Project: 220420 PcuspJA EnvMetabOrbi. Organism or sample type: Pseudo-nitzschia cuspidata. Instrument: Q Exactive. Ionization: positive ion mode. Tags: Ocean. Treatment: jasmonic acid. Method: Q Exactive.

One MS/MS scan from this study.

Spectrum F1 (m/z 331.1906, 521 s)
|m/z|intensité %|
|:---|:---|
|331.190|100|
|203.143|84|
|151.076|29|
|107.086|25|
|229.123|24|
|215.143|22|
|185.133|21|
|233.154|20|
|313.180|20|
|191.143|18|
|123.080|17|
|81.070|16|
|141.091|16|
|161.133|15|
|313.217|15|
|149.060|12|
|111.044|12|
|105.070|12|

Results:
F1 (331.1906): The ion is C20H27O4+.
Fragment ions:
81.070 = C6H9+
105.070 = C8H9+
107.086 = C8H11+
111.044 = C6H7O2+
141.091 = C8H13O2+
149.060 = C9H9O2+
151.076 = C9H11O2+
161.133 = C12H17+
185.133 = C14H17+
191.143 = C13H19O+
203.143 = C14H19O+
215.143 = C15H19O+
229.123 = C15H17O2+
233.154 = C15H21O2+
313.180 = C20H25O3+
331.190 = precursor
